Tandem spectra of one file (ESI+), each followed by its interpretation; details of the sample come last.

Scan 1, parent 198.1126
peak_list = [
    (110.0601,11,"C6H8NO+ (C4H8O2 lost)"),
    (127.0628,13),
    (128.0706,46,"C6H10NO2+ (C4H6O lost)"),
    (138.0914,12,"C8H12NO+ (C2H4O2 lost)"),
    (152.1071,18,"C9H14NO+ (CH2O2 lost)"),
    (156.1021,9,"C8H14NO2+ (C2H2O lost)"),
    (162.0915,6,"C10H12NO+ (2 H2O lost)"),
    (180.0663,9),
    (180.1020,51,"C10H14NO2+ (H2O lost)"),
    (198.1125,100,"precursor")
]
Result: Ion formula C10H16NO3+; adduct and structure open. Estimated probability 1.00. Retention time: 260 s.

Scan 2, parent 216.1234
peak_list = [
    (86.0602,18,"C4H8NO+"),
    (87.0680,14),
    (88.0758,33,"C4H10NO+"),
    (127.0628,27),
    (138.0914,23,"C8H12NO+ (C2H6O3 lost)"),
    (152.1070,16,"C9H14NO+ (CH2O2 + H2O lost)"),
    (156.1021,19,"C8H14NO2+ (C2H4O2 lost)"),
    (180.1019,41,"C10H14NO2+ (2 H2O lost)"),
    (198.1125,99,"C10H16NO3+ (H2O lost)"),
    (216.1233,100,"precursor")
]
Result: C10H18NO4+; most likely C10H17NO4 as [M+H]+. No structure assigned. Estimated probability 0.98. Retention time: 260 s.

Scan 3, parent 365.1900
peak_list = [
    (86.0602,89,"C4H8NO+"),
    (86.0964,30,"C5H12N+"),
    (122.0601,16,"C7H8NO+"),
    (128.1069,15,"C7H14NO+"),
    (132.1021,52,"C6H14NO2+"),
    (157.1339,26,"C8H17N2O+"),
    (199.1441,22,"C10H19N2O2+"),
    (203.1388,41,"C9H19N2O3+"),
    (245.1497,100,"C11H21N2O4+"),
    (281.1499,54,"C14H21N2O4+ (CH8O4 lost)")
]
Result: C15H29N2O8+; most likely C15H28N2O8 as [M+H]+. No structure assigned. Class: Carboxylic acids and derivatives. Estimated probability 0.94. Retention time: 261 s.

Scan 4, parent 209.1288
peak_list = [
    (99.0441,2,"C5H7O2+"),
    (109.0760,4,"C6H9N2+"),
    (110.0839,18),
    (111.0917,23,"C6H11N2+ (C5H6O2 lost)"),
    (139.0866,7,"C7H11N2O+ (C4H6O lost)"),
    (191.1176,1),
    (209.1286,100,"precursor")
]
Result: Ion formula C11H17N2O2+; adduct and structure open. Class: Azoles. Estimated probability 0.99. Retention time: 262 s.

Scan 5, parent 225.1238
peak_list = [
    (84.0446,43,"C4H6NO+"),
    (86.0966,67,"C5H12N+"),
    (100.0759,7,"C5H10NO+"),
    (129.0658,33,"C5H9N2O2+ (C6H8O lost)"),
    (161.1076,36,"C10H13N2+ (CH2O2 + H2O lost)"),
    (163.0866,6,"C9H11N2O+ (C2H6O2 lost)"),
    (165.1022,6,"C9H13N2O+ (C2H4O2 lost)"),
    (197.1286,54,"C10H17N2O2+ (CO lost)"),
    (207.1131,100,"C11H15N2O2+ (H2O lost)"),
    (225.1234,63,"precursor")
]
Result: Ion formula probably C11H17N2O3+. Estimated probability 0.69. Retention time: 263 s.

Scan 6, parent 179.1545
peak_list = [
    (109.0761,45,"C6H9N2+ (C5H10 lost)"),
    (123.0916,2,"C7H11N2+ (C4H8 lost)"),
    (164.0582,2),
    (179.1544,100,"precursor")
]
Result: C11H19N2+; most likely C11H18N2 as [M+H]+. No structure assigned. Estimated probability 0.93. Retention time: 264 s.

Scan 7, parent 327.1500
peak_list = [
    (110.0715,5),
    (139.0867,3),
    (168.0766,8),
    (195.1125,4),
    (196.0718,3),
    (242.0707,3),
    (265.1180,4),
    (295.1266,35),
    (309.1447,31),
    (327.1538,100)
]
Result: No annotation. Retention time: 265 s.

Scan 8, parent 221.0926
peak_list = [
    (90.9768,17),
    (141.0547,5,"C7H9O3+ (C4H4N2 lost)"),
    (161.0711,24,"C9H9N2O+ (C2H4O2 lost)"),
    (175.0862,3),
    (203.0815,82,"C11H11N2O2+ (H2O lost)"),
    (221.0925,100,"precursor")
]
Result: C11H13N2O3+; most likely C11H12N2O3 as [M+H]+. No structure assigned. Estimated probability 0.93. Retention time: 265 s.
Candidates for C11H12N2O3 [M+H]+, with the chance of each: 3-(6-methoxy-1H-benzimidazol-2-yl)propanoic acid, COc1ccc2nc(CCC(=O)O)[nH]c2c1, p=10%; none of these, p=90%

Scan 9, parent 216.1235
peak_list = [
    (86.0602,19,"C4H8NO+"),
    (87.0680,12),
    (88.0758,24,"C4H10NO+"),
    (128.0706,33,"C6H10NO2+ (C4H8O2 lost)"),
    (138.0915,21,"C8H12NO+ (C2H6O3 lost)"),
    (152.1072,20,"C9H14NO+ (CH2O2 + H2O lost)"),
    (156.1022,17,"C8H14NO2+ (C2H4O2 lost)"),
    (180.1020,52,"C10H14NO2+ (2 H2O lost)"),
    (198.1125,74,"C10H16NO3+ (H2O lost)"),
    (216.1234,100,"precursor")
]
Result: Ion formula C10H18NO4+; adduct and structure open. Estimated probability 1.00. Retention time: 266 s.

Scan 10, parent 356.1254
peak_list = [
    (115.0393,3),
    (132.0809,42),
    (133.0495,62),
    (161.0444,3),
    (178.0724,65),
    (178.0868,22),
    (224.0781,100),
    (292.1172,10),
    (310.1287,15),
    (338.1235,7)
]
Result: No annotation. Retention time: 267 s.

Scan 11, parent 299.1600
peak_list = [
    (111.0913,3,"C6H11N2+"),
    (167.1181,4,"C9H15N2O+"),
    (197.1282,9,"C10H17N2O2+"),
    (209.1286,6,"C11H17N2O2+ (C3H6O3 lost)"),
    (221.1282,4,"C12H17N2O2+ (C2H6O3 lost)"),
    (239.1393,16,"C12H19N2O3+ (C2H4O2 lost)"),
    (263.1366,3),
    (269.1498,4,"C13H21N2O4+ (CH2O lost)"),
    (281.1483,12,"C14H21N2O4+ (H2O lost)"),
    (299.1601,100,"precursor")
]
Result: Ion formula probably C14H23N2O5+. Estimated probability 0.82. Retention time: 268 s.

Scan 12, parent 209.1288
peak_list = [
    (84.9601,2),
    (99.0442,2,"C5H7O2+"),
    (109.0763,3,"C6H9N2+"),
    (110.0839,14),
    (111.0918,18,"C6H11N2+ (C5H6O2 lost)"),
    (122.0965,1,"C8H12N+ (C3H5NO2 lost)"),
    (139.0867,15,"C7H11N2O+ (C4H6O lost)"),
    (177.0663,3),
    (191.1182,2,"C11H15N2O+ (H2O lost)"),
    (209.1287,100,"precursor")
]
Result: Ion formula C11H17N2O2+; adduct and structure open. Estimated probability 0.99. Retention time: 268 s.

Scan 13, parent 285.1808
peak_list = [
    (84.0810,11,"C5H10N+"),
    (86.0966,4),
    (98.0602,9,"C5H8NO+"),
    (110.0713,7),
    (126.0914,100,"C7H12NO+"),
    (128.1073,5,"C7H14NO+"),
    (172.0971,4),
    (212.1183,3),
    (239.1756,15,"C13H23N2O2+ (CH2O2 lost)"),
    (285.1808,58,"precursor")
]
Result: C14H25N2O4+; most likely C14H24N2O4 as [M+H]+. No structure assigned. Class: Carboxylic acids and derivatives. Estimated probability 0.95. Retention time: 268 s.

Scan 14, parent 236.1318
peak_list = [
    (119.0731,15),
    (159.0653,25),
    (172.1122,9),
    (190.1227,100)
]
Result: Unknown. Retention time: 268 s.

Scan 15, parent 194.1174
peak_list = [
    (107.0494,4,"C7H7O+ (C4H9NO lost)"),
    (123.0918,2),
    (135.0441,47,"C8H7O2+ (C3H9N lost)"),
    (148.0393,4),
    (148.0759,7,"C9H10NO+ (C2H6O lost)"),
    (150.0550,3,"C8H8NO2+ (C3H8 lost)"),
    (152.0709,2),
    (153.1024,9),
    (176.0707,9),
    (194.1176,100,"precursor")
]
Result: Ion formula C11H16NO2+; adduct and structure open. Estimated probability 1.00. Retention time: 269 s.
Candidates, with the chance of each: isoproterenol, CC(C)NCC(O)c1ccc(O)c(O)c1 as [M+H-H2O]+, p=14%; 2-phenyl-2-(propan-2-ylamino)acetic acid, CC(C)NC(C(=O)O)c1ccccc1 as [M+H]+, p=6%; (4-carboxyphenyl)methyl-trimethylazanium, C[N+](C)(C)Cc1ccc(C(=O)O)cc1 as [M]+, p=5%; 2-phenyl-2-(propylamino)acetic acid, CCCNC(C(=O)O)c1ccccc1 as [M+H]+, p=4%; none of these, p=71%

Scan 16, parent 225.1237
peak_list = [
    (84.0446,12,"C4H6NO+"),
    (86.0966,23,"C5H12N+"),
    (107.0603,5,"C6H7N2+"),
    (134.0839,27,"C8H10N2+•"),
    (161.1074,16,"C10H13N2+ (CH2O2 + H2O lost)"),
    (163.1231,35,"C10H15N2+ (CH2O3 lost)"),
    (179.1179,19,"C10H15N2O+ (CH2O2 lost)"),
    (197.1286,12,"C10H17N2O2+ (CO lost)"),
    (207.1130,43,"C11H15N2O2+ (H2O lost)"),
    (225.1237,100,"precursor")
]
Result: Ion formula C11H17N2O3+; adduct and structure open. Estimated probability 0.99. Retention time: 269 s.

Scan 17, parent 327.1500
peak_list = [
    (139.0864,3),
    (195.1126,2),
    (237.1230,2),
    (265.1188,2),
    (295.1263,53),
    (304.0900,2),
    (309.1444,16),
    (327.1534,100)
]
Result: No confident match or formula. Retention time: 271 s.

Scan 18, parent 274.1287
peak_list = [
    (111.0440,12,"C6H7O2+"),
    (127.0628,23),
    (128.0706,30,"C6H10NO2+"),
    (146.0812,15,"C6H12NO3+"),
    (192.1020,14,"C11H14NO2+ (CH6O4 lost)"),
    (210.1124,26,"C11H16NO3+ (CH2O2 + H2O lost)"),
    (220.0967,12,"C12H14NO3+ (3 H2O lost)"),
    (238.1074,59,"C12H16NO4+ (2 H2O lost)"),
    (256.1181,48,"C12H18NO5+ (H2O lost)"),
    (274.1288,100,"precursor")
]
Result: C12H20NO6+; most likely C12H19NO6 as [M+H]+. No structure assigned. Estimated probability 0.89. Retention time: 271 s.

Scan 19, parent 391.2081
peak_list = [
    (86.0966,12,"C5H12N+"),
    (116.0707,23,"C5H10NO2+"),
    (164.1072,21,"C10H14NO+"),
    (212.1284,13,"C11H18NO3+"),
    (229.1549,19,"C11H21N2O3+"),
    (230.1389,87,"C11H20NO4+"),
    (307.1650,87,"C16H23N2O4+ (CH8O4 lost)"),
    (355.1868,100,"C17H27N2O6+ (2 H2O lost)"),
    (373.1975,32,"C17H29N2O7+ (H2O lost)"),
    (391.2079,12,"precursor")
]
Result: C17H31N2O8+; most likely C17H30N2O8 as [M+H]+. No structure assigned. Class: Carboxylic acids and derivatives. Estimated probability 0.99. Retention time: 272 s.
Candidates for C17H30N2O8 [M+H]+, with the chance of each: CC(C)CC(NCC(=O)C(O)C(O)C(O)CO)C(=O)N1CCCC1C(=O)O (in silico), p=15%; none of these, p=85%

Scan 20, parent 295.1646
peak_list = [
    (86.0966,44,"C5H12N+"),
    (175.1227,11,"C11H15N2+"),
    (182.0814,5,"C9H12NO3+"),
    (203.1178,15,"C12H15N2O+ (C3H8O3 lost)"),
    (235.1442,65,"C13H19N2O2+ (C2H4O2 lost)"),
    (245.1286,5,"C14H17N2O2+ (CH6O2 lost)"),
    (263.1389,26,"C14H19N2O3+ (CH4O lost)"),
    (277.1226,2),
    (277.1543,22,"C15H21N2O3+ (H2O lost)"),
    (295.1651,100,"precursor")
]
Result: C15H23N2O4+; most likely C15H22N2O4 as [M+H]+. No structure assigned. Estimated probability 0.89. Retention time: 272 s.

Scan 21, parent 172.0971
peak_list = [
    (84.0445,11,"C4H6NO+ (C4H8O2 lost)"),
    (85.0286,17,"C4H5O2+ (C4H9NO lost)"),
    (88.0758,16,"C4H10NO+ (C4H4O2 lost)"),
    (94.0652,4),
    (108.0808,9,"C7H10N+ (CH2O2 + H2O lost)"),
    (126.0914,69,"C7H12NO+ (CH2O2 lost)"),
    (136.0758,3),
    (148.9772,4),
    (154.0864,100,"C8H12NO2+ (H2O lost)"),
    (172.0969,29,"precursor")
]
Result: C8H14NO3+; most likely C8H13NO3 as [M+H]+. No structure assigned. Estimated probability 0.95. Retention time: 273 s.
Candidates for C8H13NO3 [M+H]+, with the chance of each: 4-oxo-4-pyrrolidin-1-ylbutanoic acid, O=C(O)CCC(=O)N1CCCC1, p=16%; 4-(2-oxopyrrolidin-1-yl)butanoic acid, O=C(O)CCCN1CCCC1=O, p=4%; none of these, p=80%

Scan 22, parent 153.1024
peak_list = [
    (110.0839,3),
    (122.0838,1),
    (123.0917,33,"C7H11N2+ (CH2O lost)"),
    (135.0917,40,"C8H11N2+ (H2O lost)"),
    (153.1023,100,"precursor")
]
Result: C8H13N2O+; most likely C8H12N2O as [M+H]+. No structure assigned. Estimated probability 0.96. Retention time: 273 s.
Candidates for C8H12N2O [M+H]+, with the chance of each: 2-(3,6-dimethylpyrazin-2-yl)ethanol, Cc1cnc(C)c(CCO)n1, p=30%; 2-(5,6-dimethylpyrazin-2-yl)ethanol, Cc1ncc(CCO)nc1C, p=7%; Cc1cnc(CCO)c(C)n1 (in silico), p=6%; none of these, p=57%

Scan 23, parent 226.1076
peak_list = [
    (84.9597,5),
    (136.0755,6,"C8H10NO+ (C3H6O3 lost)"),
    (162.0074,5),
    (164.0707,100,"C9H10NO2+ (C2H6O2 lost)"),
    (166.0862,4),
    (178.0866,10,"C10H12NO2+ (CH4O2 lost)"),
    (180.1011,4),
    (190.0859,5,"C11H12NO2+ (2 H2O lost)"),
    (208.0969,95,"C11H14NO3+ (H2O lost)"),
    (226.1070,39,"precursor")
]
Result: C11H16NO4+; most likely C11H15NO4 as [M+H]+. No structure assigned. Estimated probability 0.98. Retention time: 276 s.

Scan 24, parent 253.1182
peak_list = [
    (193.0972,90,"C10H13N2O2+ (C2H4O2 lost)"),
    (207.1121,3),
    (235.1078,93,"C12H15N2O3+ (H2O lost)"),
    (235.1414,4),
    (253.1183,100,"precursor")
]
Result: C12H17N2O4+; most likely C12H16N2O4 as [M+H]+. No structure assigned. Estimated probability 0.78. Retention time: 276 s.
Candidates for C12H16N2O4 [M+H]+, with the chance of each: 3-ethyl-2,5-pyrazinedipropanoic acid, CCc1nc(CCC(=O)O)cnc1CCC(=O)O, p=10%; none of these, p=90%

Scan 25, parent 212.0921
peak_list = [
    (88.9527,3),
    (124.0757,4,"C7H10NO+ (C3H4O3 lost)"),
    (140.0343,100,"C6H6NO3+ (C4H8O lost)"),
    (152.0706,3),
    (156.0296,6,"C6H6NO4+ (C4H8 lost)"),
    (166.0862,14,"C9H12NO2+ (CH2O2 lost)"),
    (176.0712,4,"C10H10NO2+ (2 H2O lost)"),
    (184.0969,3),
    (194.0813,12,"C10H12NO3+ (H2O lost)"),
    (212.0920,19,"precursor")
]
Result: Ion formula C10H14NO4+; adduct and structure open. Estimated probability 0.98. Retention time: 277 s.

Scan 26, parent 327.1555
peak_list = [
    (123.0917,6,"C7H11N2+"),
    (136.0621,10),
    (175.0872,7,"C10H11N2O+"),
    (195.1130,18,"C10H15N2O2+"),
    (237.1230,14,"C12H17N2O3+ (C3H6O3 lost)"),
    (265.1187,8,"C13H17N2O4+ (C2H6O2 lost)"),
    (309.1442,100,"C15H21N2O5+ (H2O lost)"),
    (327.1567,59,"precursor")
]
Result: Ion formula C15H23N2O6+; adduct and structure open. Estimated probability 0.94. Retention time: 277 s.

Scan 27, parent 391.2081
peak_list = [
    (86.0966,10,"C5H12N+"),
    (116.0707,24,"C5H10NO2+"),
    (164.1071,20,"C10H14NO+"),
    (212.1284,13,"C11H18NO3+"),
    (229.1550,17,"C11H21N2O3+"),
    (230.1390,69,"C11H20NO4+"),
    (307.1651,100,"C16H23N2O4+ (CH8O4 lost)"),
    (355.1868,89,"C17H27N2O6+ (2 H2O lost)"),
    (373.1973,24,"C17H29N2O7+ (H2O lost)"),
    (391.2071,10,"precursor")
]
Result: C17H31N2O8+; most likely C17H30N2O8 as [M+H]+. No structure assigned. Class: Carboxylic acids and derivatives. Estimated probability 0.99. Retention time: 278 s.
Candidates for C17H30N2O8 [M+H]+, with the chance of each: CC(C)CC(NCC(=O)C(O)C(O)C(O)CO)C(=O)N1CCCC1C(=O)O (in silico), p=15%; none of these, p=85%

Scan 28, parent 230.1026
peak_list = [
    (84.0446,42,"C4H6NO+"),
    (85.0285,12,"C4H5O2+"),
    (128.0707,21,"C6H10NO2+"),
    (138.0914,14,"C8H12NO+ (C2H4O4 lost)"),
    (152.0709,13,"C8H10NO2+ (C2H6O3 lost)"),
    (166.0864,100,"C9H12NO2+ (CH2O2 + H2O lost)"),
    (184.0966,18,"C9H14NO3+ (CH2O2 lost)"),
    (194.0813,40,"C10H12NO3+ (2 H2O lost)"),
    (212.0919,55,"C10H14NO4+ (H2O lost)"),
    (230.1023,59,"precursor")
]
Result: Ion formula C10H16NO5+; adduct and structure open. Estimated probability 0.99. Retention time: 278 s.

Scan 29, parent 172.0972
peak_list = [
    (84.0446,10,"C4H6NO+ (C4H8O2 lost)"),
    (85.0286,18,"C4H5O2+ (C4H9NO lost)"),
    (88.0758,17,"C4H10NO+ (C4H4O2 lost)"),
    (108.0808,10,"C7H10N+ (CH2O2 + H2O lost)"),
    (125.9611,6),
    (126.0915,65,"C7H12NO+ (CH2O2 lost)"),
    (130.9666,11),
    (148.9772,28),
    (154.0864,100,"C8H12NO2+ (H2O lost)"),
    (172.0970,34,"precursor")
]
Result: C8H14NO3+; most likely C8H13NO3 as [M+H]+. No structure assigned. Estimated probability 0.75. Retention time: 279 s.

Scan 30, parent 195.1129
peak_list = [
    (97.0761,47,"C5H9N2+ (C5H6O2 lost)"),
    (99.0441,21,"C5H7O2+ (C5H8N2 lost)"),
    (136.0477,2),
    (149.1075,6,"C9H13N2+ (CH2O2 lost)"),
    (150.1155,4),
    (151.1231,3,"C9H15N2+ (CO2 lost)"),
    (153.1022,2,"C8H13N2O+ (C2H2O lost)"),
    (195.1126,100,"precursor")
]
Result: Ion formula C10H15N2O2+; adduct and structure open. Estimated probability 0.99. Retention time: 279 s.

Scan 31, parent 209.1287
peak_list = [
    (97.0761,18,"C5H9N2+"),
    (111.0918,4,"C6H11N2+ (C5H6O2 lost)"),
    (113.0598,5,"C6H9O2+ (C5H8N2 lost)"),
    (122.0964,3,"C8H12N+ (C3H5NO2 lost)"),
    (135.0917,3,"C8H11N2+ (C3H6O2 lost)"),
    (153.1025,3,"C8H13N2O+ (C3H4O lost)"),
    (163.0868,9,"C9H11N2O+ (C2H6O lost)"),
    (179.0817,4,"C9H11N2O2+ (C2H6 lost)"),
    (191.0816,16),
    (209.1286,100,"precursor")
]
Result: Ion formula C11H17N2O2+; adduct and structure open. Estimated probability 0.91. Retention time: 280 s.

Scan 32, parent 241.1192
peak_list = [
    (84.0446,9,"C4H6NO+"),
    (94.0652,15,"C6H8N+"),
    (110.0602,4),
    (112.0758,49,"C6H10NO+"),
    (156.0656,97,"C7H10NO3+ (C4H7NO lost)"),
    (170.0687,10,"C7H10N2O3+•"),
    (177.1022,7,"C10H13N2O+ (CH2O2 + H2O lost)"),
    (195.1125,4),
    (223.1081,30,"C11H15N2O3+ (H2O lost)"),
    (241.1191,100,"precursor")
]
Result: Ion formula C11H17N2O4+; adduct and structure open. Estimated probability 0.99. Retention time: 281 s.

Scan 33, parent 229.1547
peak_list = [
    (86.0966,57,"C5H12N+"),
    (105.0701,19,"C8H9+"),
    (116.0707,100,"C5H10NO2+"),
    (165.0550,8),
    (183.1488,3),
    (193.0493,5),
    (211.1084,4),
    (229.1547,40,"precursor")
]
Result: Ion formula C11H21N2O3+; adduct and structure open. Class: Carboxylic acids and derivatives. Possibly formed in the source. Estimated probability 1.00. Retention time: 281 s.

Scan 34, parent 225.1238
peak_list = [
    (83.0492,4),
    (97.0285,30,"C5H5O2+"),
    (97.0761,100,"C5H9N2+"),
    (99.0441,69,"C5H7O2+"),
    (109.0761,74,"C6H9N2+"),
    (127.0866,82,"C6H11N2O+ (C5H6O2 lost)"),
    (129.0547,39,"C6H9O3+ (C5H8N2 lost)"),
    (161.1076,4,"C10H13N2+ (CH2O2 + H2O lost)"),
    (207.1131,15,"C11H15N2O2+ (H2O lost)"),
    (225.1235,83,"precursor")
]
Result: Ion formula C11H17N2O3+; adduct and structure open. Estimated probability 0.99. Retention time: 281 s.

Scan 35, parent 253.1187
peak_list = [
    (95.0605,13,"C5H7N2+"),
    (99.0441,49,"C5H7O2+"),
    (125.0709,4,"C6H9N2O+"),
    (137.0710,58,"C7H9N2O+"),
    (138.1029,4),
    (155.0817,37,"C7H11N2O2+ (C5H6O2 lost)"),
    (166.0977,39),
    (235.1081,13,"C12H15N2O3+ (H2O lost)"),
    (235.1433,7),
    (253.1181,100,"precursor")
]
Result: Ion formula C12H17N2O4+; adduct and structure open. Estimated probability 0.98. Retention time: 283 s.

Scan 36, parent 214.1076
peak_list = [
    (85.0286,43,"C4H5O2+"),
    (110.0602,7,"C6H8NO+"),
    (112.0757,100,"C6H10NO+"),
    (141.0004,7),
    (152.0708,13,"C8H10NO2+ (C2H6O2 lost)"),
    (168.1019,17,"C9H14NO2+ (CH2O2 lost)"),
    (170.0813,7,"C8H12NO3+ (C2H4O lost)"),
    (196.0970,13,"C10H14NO3+ (H2O lost)"),
    (196.1333,8),
    (214.1089,8,"precursor")
]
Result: Ion formula C10H16NO4+; adduct and structure open. Estimated probability 1.00. Retention time: 283 s.

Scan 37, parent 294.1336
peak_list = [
    (119.0730,11,"C8H9N+•"),
    (120.0808,25,"C8H10N+"),
    (127.0628,5),
    (166.0863,7,"C9H12NO2+"),
    (170.0964,16),
    (212.1071,8,"C14H14NO+ (CH6O4 lost)"),
    (230.1177,35,"C14H16NO2+ (CH2O2 + H2O lost)"),
    (248.1281,100,"C14H18NO3+ (CH2O2 lost)"),
    (276.1227,13),
    (294.1334,46,"precursor")
]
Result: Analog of 2-[[(1R)-1-carboxy-2-phenylethyl]amino]pentanedioic acid (O=C(O)CCC(NC(Cc1ccccc1)C(=O)O)C(=O)O); mass difference -1.9793, +CH2 -O. That gives C15H19NO5 ([M+H]+). Treat the relationship as a lead only. Retention time: 283 s.

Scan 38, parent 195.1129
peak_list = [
    (97.0761,100,"C5H9N2+ (C5H6O2 lost)"),
    (99.0441,53,"C5H7O2+ (C5H8N2 lost)"),
    (195.1127,42,"precursor")
]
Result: C10H15N2O2+; most likely C10H14N2O2 as [M+H]+. No structure assigned. Estimated probability 0.94. Retention time: 285 s.

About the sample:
Organism: Fusarium culmorum and Serratia plymuthica
Mass spectrometer: Q-Exactive
Preparation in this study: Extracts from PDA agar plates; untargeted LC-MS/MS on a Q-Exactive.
This injection: medium: PDA agar; treatment: co-culture interaction zone
Project: Fusarium - Serratia Interaction
Tags: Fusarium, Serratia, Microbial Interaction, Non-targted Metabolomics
